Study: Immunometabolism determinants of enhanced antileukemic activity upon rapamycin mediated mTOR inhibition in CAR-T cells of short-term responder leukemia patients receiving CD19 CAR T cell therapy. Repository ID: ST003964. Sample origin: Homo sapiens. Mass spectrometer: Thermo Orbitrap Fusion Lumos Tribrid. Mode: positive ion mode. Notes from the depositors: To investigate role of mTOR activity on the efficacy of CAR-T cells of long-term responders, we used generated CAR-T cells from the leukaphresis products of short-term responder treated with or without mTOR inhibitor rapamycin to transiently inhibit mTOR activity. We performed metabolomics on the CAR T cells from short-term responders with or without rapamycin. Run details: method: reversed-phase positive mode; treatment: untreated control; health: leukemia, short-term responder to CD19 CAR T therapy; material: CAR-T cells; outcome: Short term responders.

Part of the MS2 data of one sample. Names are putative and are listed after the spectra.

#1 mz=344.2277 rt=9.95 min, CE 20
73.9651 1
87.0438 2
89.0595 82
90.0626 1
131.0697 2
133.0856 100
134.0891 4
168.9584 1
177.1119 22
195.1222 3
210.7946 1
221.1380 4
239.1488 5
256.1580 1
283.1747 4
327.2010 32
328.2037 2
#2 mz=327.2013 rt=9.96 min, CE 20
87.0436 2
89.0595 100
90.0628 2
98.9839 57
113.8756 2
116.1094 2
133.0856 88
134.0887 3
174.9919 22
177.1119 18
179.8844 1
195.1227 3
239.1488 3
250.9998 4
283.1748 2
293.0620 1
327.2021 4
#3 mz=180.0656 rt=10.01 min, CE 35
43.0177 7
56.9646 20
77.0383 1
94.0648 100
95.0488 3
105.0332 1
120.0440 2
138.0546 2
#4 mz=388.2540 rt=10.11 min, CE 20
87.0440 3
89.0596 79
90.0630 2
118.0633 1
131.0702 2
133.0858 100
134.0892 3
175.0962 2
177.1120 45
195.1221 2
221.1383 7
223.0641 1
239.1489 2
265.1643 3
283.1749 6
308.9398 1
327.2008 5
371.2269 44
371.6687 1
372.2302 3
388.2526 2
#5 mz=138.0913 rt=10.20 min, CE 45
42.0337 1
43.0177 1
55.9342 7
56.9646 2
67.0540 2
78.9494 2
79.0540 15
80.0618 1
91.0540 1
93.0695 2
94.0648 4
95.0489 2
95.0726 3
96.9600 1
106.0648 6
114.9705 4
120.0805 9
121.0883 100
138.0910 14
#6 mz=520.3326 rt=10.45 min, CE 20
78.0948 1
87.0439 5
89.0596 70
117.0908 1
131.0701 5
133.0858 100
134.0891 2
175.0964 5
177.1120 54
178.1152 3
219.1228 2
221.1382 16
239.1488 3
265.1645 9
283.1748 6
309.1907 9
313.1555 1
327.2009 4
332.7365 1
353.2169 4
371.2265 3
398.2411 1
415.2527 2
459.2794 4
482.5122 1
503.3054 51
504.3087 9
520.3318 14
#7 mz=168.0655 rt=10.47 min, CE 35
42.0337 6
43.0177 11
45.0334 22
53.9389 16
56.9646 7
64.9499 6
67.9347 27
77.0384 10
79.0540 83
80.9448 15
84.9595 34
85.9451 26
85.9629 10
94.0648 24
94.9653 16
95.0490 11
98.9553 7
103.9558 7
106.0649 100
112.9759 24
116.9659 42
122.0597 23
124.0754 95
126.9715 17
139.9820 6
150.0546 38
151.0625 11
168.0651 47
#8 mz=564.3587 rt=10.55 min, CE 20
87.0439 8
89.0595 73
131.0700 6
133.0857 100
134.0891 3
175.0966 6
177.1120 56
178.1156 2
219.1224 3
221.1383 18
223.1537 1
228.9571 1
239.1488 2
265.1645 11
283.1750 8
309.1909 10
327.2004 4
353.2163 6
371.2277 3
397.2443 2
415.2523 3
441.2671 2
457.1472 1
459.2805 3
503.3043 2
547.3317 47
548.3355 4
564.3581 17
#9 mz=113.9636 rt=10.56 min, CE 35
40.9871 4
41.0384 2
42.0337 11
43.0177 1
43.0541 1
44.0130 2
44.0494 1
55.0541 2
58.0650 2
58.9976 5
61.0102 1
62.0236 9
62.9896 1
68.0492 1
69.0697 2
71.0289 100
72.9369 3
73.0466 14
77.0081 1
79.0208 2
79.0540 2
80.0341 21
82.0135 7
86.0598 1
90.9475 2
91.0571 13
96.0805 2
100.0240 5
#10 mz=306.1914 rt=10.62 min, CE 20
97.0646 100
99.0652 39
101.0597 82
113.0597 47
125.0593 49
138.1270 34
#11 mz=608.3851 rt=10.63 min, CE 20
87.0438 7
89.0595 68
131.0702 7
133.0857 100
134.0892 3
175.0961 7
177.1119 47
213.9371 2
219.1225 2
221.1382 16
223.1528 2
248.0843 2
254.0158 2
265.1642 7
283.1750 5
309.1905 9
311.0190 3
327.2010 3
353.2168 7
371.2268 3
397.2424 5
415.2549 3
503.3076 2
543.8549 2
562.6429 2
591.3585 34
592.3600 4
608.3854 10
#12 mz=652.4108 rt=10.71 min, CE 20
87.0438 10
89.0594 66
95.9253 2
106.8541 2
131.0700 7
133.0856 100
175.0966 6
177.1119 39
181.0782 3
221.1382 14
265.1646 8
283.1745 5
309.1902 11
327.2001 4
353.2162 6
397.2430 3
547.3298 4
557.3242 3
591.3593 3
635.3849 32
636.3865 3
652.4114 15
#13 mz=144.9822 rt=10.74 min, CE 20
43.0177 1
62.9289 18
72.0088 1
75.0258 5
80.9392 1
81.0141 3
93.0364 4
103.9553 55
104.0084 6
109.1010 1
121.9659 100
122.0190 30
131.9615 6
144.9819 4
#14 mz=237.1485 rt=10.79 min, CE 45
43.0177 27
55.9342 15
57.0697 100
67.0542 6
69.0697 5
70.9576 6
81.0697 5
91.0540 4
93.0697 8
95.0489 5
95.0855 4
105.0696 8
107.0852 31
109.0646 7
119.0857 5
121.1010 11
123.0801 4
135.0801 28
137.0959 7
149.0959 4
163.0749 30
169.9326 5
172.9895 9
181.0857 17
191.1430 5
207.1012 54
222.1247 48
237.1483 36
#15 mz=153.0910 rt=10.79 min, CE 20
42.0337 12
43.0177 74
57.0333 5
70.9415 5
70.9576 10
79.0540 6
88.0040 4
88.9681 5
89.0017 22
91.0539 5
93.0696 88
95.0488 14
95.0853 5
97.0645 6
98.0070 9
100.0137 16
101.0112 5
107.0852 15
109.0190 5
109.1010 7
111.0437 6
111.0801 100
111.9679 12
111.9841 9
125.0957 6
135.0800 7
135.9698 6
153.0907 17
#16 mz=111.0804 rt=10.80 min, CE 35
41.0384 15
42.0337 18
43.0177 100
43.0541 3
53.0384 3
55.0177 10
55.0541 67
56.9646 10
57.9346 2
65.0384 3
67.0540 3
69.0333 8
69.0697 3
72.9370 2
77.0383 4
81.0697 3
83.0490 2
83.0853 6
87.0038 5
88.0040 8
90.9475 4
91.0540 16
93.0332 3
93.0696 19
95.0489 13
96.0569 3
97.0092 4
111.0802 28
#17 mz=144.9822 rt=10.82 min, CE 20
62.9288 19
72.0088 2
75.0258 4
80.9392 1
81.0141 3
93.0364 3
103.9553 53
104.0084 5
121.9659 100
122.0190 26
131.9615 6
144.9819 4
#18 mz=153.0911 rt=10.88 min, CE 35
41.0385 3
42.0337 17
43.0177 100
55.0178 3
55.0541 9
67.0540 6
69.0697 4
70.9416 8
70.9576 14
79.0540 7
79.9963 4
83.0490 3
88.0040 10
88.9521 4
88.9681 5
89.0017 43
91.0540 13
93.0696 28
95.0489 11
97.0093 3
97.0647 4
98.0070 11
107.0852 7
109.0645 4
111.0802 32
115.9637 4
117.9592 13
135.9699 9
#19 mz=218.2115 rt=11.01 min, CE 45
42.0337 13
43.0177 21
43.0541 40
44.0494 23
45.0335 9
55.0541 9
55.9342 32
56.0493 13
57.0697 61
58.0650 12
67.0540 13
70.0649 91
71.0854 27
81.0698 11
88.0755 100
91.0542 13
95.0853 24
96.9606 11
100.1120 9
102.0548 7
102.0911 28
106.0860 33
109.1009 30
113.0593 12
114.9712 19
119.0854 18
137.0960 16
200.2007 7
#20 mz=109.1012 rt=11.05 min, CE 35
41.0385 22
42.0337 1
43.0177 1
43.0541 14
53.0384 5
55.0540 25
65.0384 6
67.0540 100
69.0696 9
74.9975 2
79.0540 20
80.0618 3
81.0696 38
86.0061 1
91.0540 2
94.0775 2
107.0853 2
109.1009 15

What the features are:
1 (344.2277): C14H30O8, seen as [M+NH4]+; assigned to heptaethylene glycol, OCCOCCOCCOCCOCCOCCOCCO. Class: Organooxygen compounds.
Ranked candidates for C14H30O8 [M+NH4]+: heptaethylene glycol, OCCOCCOCCOCCOCCOCCOCCO 0.96 | none of these 0.04
Peak assignments: 89.0595 C4H9O2+ from *CCOCCO | 133.0856 C6H13O3+ from *CCOCCOCCO | 177.1119 C8H17O4+ from *CCOCCOCCOCCO | 239.1488 C10H23O6+ from *OCCOCCOCCOCCOCCO | 327.2010 C14H31O8+ (loss of NH3)
2 (327.2013): C14H30O8, seen as [M+H]+; assigned to heptaethylene glycol, OCCOCCOCCOCCOCCOCCOCCO.
Ranked candidates for C14H30O8 [M+H]+: heptaethylene glycol, OCCOCCOCCOCCOCCOCCOCCO 0.95 | none of these 0.05
Peak assignments: 89.0595 C4H9O2+ from *CCOCCO | 133.0856 C6H13O3+ from *CCOCCOCCO | 177.1119 C8H17O4+ from *CCOCCOCCOCCO | 327.2021 C14H31O8+ (precursor)
3 (180.0656): Tentative: 4-Acetamidobenzoic acid (C9H9NO3, [M+H]+), CC(=O)Nc1ccc(C(=O)O)cc1, or a close isomer.
Peak assignments: 43.0177 C2H3O+ (loss of C7H7NO2) | 77.0383 C6H5+ (loss of C3H5NO3) | 94.0648 C6H8N+ (loss of C3H2O3) | 120.0440 C7H6NO+ (loss of C2H4O2) | 138.0546 C7H8NO2+ (loss of C2H2O)
4 (388.2540): C16H34O9, seen as [M+NH4]+; assigned to Octaethylene glycol, OCCOCCOCCOCCOCCOCCOCCOCCO.
Ranked candidates for C16H34O9 [M+NH4]+: Octaethylene glycol, OCCOCCOCCOCCOCCOCCOCCOCCO 0.91 | none of these 0.09
Peak assignments: 89.0596 C4H9O2+ from *CCOCCO | 133.0858 C6H13O3+ from *CCOCCOCCO | 177.1120 C8H17O4+ from *CCOCCOCCOCCO | 283.1749 C12H27O7+ from *OCCOCCOCCOCCOCCOCCO | 327.2008 C14H31O8+ from *OCCOCCOCCOCCOCCOCCOCCO | 371.2269 C16H35O9+ (loss of NH3) | 388.2526 C16H38NO9+ (precursor)
5 (138.0913): Ion formula C8H12NO+; adduct and structure open.
Ranked candidates: 2,4,6-Trimethylpyridine 1-oxide, Cc1cc(C)[n+]([O-])c(C)c1 as [M+H]+ 0.17 | 1-hydroxy-2,3,6-trimethylpyridin-1-ium, Cc1ccc(C)[n+](O)c1C as [M]+ 0.06 | none of these 0.77
Peak assignments: 79.0540 C6H7+ (loss of C2H5NO) | 106.0648 C7H8N+ (loss of CH4O) | 120.0805 C8H10N+ (loss of H2O) | 121.0883 C8H11N+• | 138.0910 C8H12NO+ (precursor)
6 (520.3326): [M+NH4]+ of C22H46O12. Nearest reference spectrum undecaethylene glycol, OCCOCCOCCOCCOCCOCCOCCOCCOCCOCCOCCO; the fit is partial, so an isomer is as likely.
Peak assignments: 87.0439 C4H7O2+ | 89.0596 C4H9O2+ | 131.0701 C6H11O3+ | 133.0858 C6H13O3+ | 175.0964 C8H15O4+ | 177.1120 C8H17O4+ | 221.1382 C10H21O5+ | 503.3054 C22H47O12+ (loss of NH3) | 520.3318 C22H50NO12+ (precursor)
7 (168.0655): Ion formula C8H10NO3+; adduct and structure open.
Peak assignments: 42.0337 C2H4N+ (loss of C6H6O3) | 43.0177 C2H3O+ (loss of C6H7NO2) | 45.0334 C2H5O+ (loss of C6H5NO2) | 77.0384 C6H5+ (loss of C2H5NO3) | 79.0540 C6H7+ (loss of C2H3NO3) | 94.0648 C6H8N+ (loss of C2H2O3) | 95.0490 C6H7O+ (loss of C2H3NO2) | 106.0649 C7H8N+ (loss of CH2O3) | 122.0597 C7H8NO+ (loss of CH2O2) | 124.0754 C7H10NO+ (loss of CO2) | 150.0546 C8H8NO2+ (loss of H2O) | 151.0625 C8H9NO2+• | 168.0651 C8H10NO3+ (precursor)
8 (564.3587): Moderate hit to dodecaethylene glycol, OCCOCCOCCOCCOCCOCCOCCOCCOCCOCCOCCOCCO; C24H50O13 as [M+NH4]+. The formula is firmer than the structure.
Peak assignments: 87.0439 C4H7O2+ | 89.0595 C4H9O2+ | 131.0700 C6H11O3+ | 133.0857 C6H13O3+ | 175.0966 C8H15O4+ | 177.1120 C8H17O4+ | 221.1383 C10H21O5+ | 265.1645 C12H25O6+ | 309.1909 C14H29O7+ | 503.3043 C22H47O12+ (loss of C2H7NO) | 547.3317 C24H51O13+ (loss of NH3) | 564.3581 C24H54NO13+ (precursor)
9 (113.9636): Unassigned.
10 (306.1914): Ion formula probably C14H28NO6+.
Peak assignments: 97.0646 C6H9O+ | 101.0597 C5H9O2+ | 113.0597 C6H9O2+ (loss of C8H19NO4) | 125.0593 C7H9O2+ (loss of C7H19NO4) | 138.1270 C9H16N+ (loss of C5H12O6)
11 (608.3851): [M+NH4]+ of C26H54O14. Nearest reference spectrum HO-PEG13-OH, OCCOCCOCCOCCOCCOCCOCCOCCOCCOCCOCCOCCOCCO; the fit is partial, so an isomer is as likely.
Peak assignments: 87.0438 C4H7O2+ | 89.0595 C4H9O2+ | 133.0857 C6H13O3+ | 177.1119 C8H17O4+ | 219.1225 C10H19O5+ | 221.1382 C10H21O5+ | 223.1528 C10H23O5+ | 265.1642 C12H25O6+ | 309.1905 C14H29O7+ | 608.3854 C26H58NO14+ (precursor)
12 (652.4108): Level 3: C28H58O15 | [M+NH4]+ | HO-PEG14-OH or isomer | OCCOCCOCCOCCOCCOCCOCCOCCOCCOCCOCCOCCOCCOCCO.
Peak assignments: 87.0438 C4H7O2+ | 89.0594 C4H9O2+ | 131.0700 C6H11O3+ | 133.0856 C6H13O3+ | 175.0966 C8H15O4+ | 177.1119 C8H17O4+ | 221.1382 C10H21O5+ | 353.2162 C16H33O8+ | 635.3849 C28H59O15+ (loss of NH3) | 652.4114 C28H62NO15+ (precursor)
13 (144.9822): Not annotated.
14 (237.1485): Ion formula C14H21O3+; adduct and structure open.
Peak assignments: 43.0177 C2H3O+ (loss of C12H18O2) | 57.0697 C4H9+ (loss of C10H12O3) | 67.0542 C5H7+ (loss of C9H14O3) | 69.0697 C5H9+ (loss of C9H12O3) | 81.0697 C6H9+ (loss of C8H12O3) | 91.0540 C7H7+ (loss of C7H14O3) | 93.0697 C7H9+ (loss of C7H12O3) | 95.0489 C6H7O+ (loss of C8H14O2) | 95.0855 C7H11+ (loss of C7H10O3) | 105.0696 C8H9+ (loss of C6H12O3) | 107.0852 C8H11+ (loss of C6H10O3) | 109.0646 C7H9O+ (loss of C7H12O2) | 119.0857 C9H11+ (loss of C5H10O3) | 121.1010 C9H13+ (loss of C5H8O3) | 123.0801 C8H11O+ (loss of C6H10O2) | 135.0801 C9H11O+ (loss of C5H10O2) | 137.0959 C9H13O+ (loss of C5H8O2) | 149.0959 C10H13O+ (loss of C4H8O2) | 163.0749 C10H11O2+ (loss of C4H10O) | 181.0857 C10H13O3+ (loss of C4H8) | 191.1430 C13H19O+ (loss of CH2O2) | 207.1012 C12H15O3+ (loss of C2H6) | 222.1247 C13H18O3+• | 237.1483 C14H21O3+ (precursor)
15 (153.0910): Ion formula C9H13O2+; adduct and structure open.
Peak assignments: 43.0177 C2H3O+ (loss of C7H10O) | 57.0333 C3H5O+ (loss of C6H8O) | 79.0540 C6H7+ (loss of C3H6O2) | 91.0539 C7H7+ (loss of C2H6O2) | 93.0696 C7H9+ (loss of C2H4O2) | 95.0488 C6H7O+ (loss of C3H6O) | 95.0853 C7H11+ (loss of C2H2O2) | 97.0645 C6H9O+ (loss of C3H4O) | 107.0852 C8H11+ (loss of CH2O2) | 109.1010 C8H13+ (loss of CO2) | 111.0437 C6H7O2+ (loss of C3H6) | 111.0801 C7H11O+ (loss of C2H2O) | 125.0957 C8H13O+ (loss of CO) | 135.0800 C9H11O+ (loss of H2O) | 153.0907 C9H13O2+ (precursor)
16 (111.0804): Likely formula C7H10O ([M+H]+, ion C7H11O+).
Peak assignments: 41.0384 C3H5+ (loss of C4H6O) | 43.0177 C2H3O+ (loss of C5H8) | 55.0177 C3H3O+ (loss of C4H8) | 55.0541 C4H7+ (loss of C3H4O) | 69.0333 C4H5O+ (loss of C3H6) | 77.0383 C6H5+ (loss of CH6O) | 83.0853 C6H11+ (loss of CO) | 93.0696 C7H9+ (loss of H2O) | 95.0489 C6H7O+ (loss of CH4) | 111.0802 C7H11O+ (precursor)
17 (144.9822): Not annotated.
18 (153.0911): Ion formula C9H13O2+; adduct and structure open.
Peak assignments: 43.0177 C2H3O+ (loss of C7H10O) | 55.0541 C4H7+ (loss of C5H6O2) | 67.0540 C5H7+ (loss of C4H6O2) | 69.0697 C5H9+ (loss of C4H4O2) | 79.0540 C6H7+ (loss of C3H6O2) | 91.0540 C7H7+ (loss of C2H6O2) | 93.0696 C7H9+ (loss of C2H4O2) | 95.0489 C6H7O+ (loss of C3H6O) | 107.0852 C8H11+ (loss of CH2O2) | 109.0645 C7H9O+ (loss of C2H4O) | 111.0802 C7H11O+ (loss of C2H2O)
19 (218.2115): Ion formula C12H28NO2+; adduct and structure open.
Peak assignments: 43.0177 C2H3O+ (loss of C10H25NO) | 43.0541 C3H7+ (loss of C9H21NO2) | 45.0335 C2H5O+ (loss of C10H23NO) | 55.0541 C4H7+ (loss of C8H21NO2) | 57.0697 C4H9+ (loss of C8H19NO2) | 67.0540 C5H7+ (loss of C7H21NO2) | 71.0854 C5H11+ (loss of C7H17NO2) | 81.0698 C6H9+ (loss of C6H19NO2) | 95.0853 C7H11+ (loss of C5H17NO2) | 109.1009 C8H13+ (loss of C4H15NO2) | 200.2007 C12H26NO+ (loss of H2O)
20 (109.1012): Ion formula C8H13+; adduct and structure open. May be an in-source fragment of 19.
Peak assignments: 41.0385 C3H5+ (loss of C5H8) | 43.0541 C3H7+ (loss of C5H6) | 53.0384 C4H5+ (loss of C4H8) | 55.0540 C4H7+ (loss of C4H6) | 65.0384 C5H5+ (loss of C3H8) | 67.0540 C5H7+ (loss of C3H6) | 69.0696 C5H9+ (loss of C3H4) | 79.0540 C6H7+ (loss of C2H6) | 81.0696 C6H9+ (loss of C2H4) | 109.1009 C8H13+ (precursor)
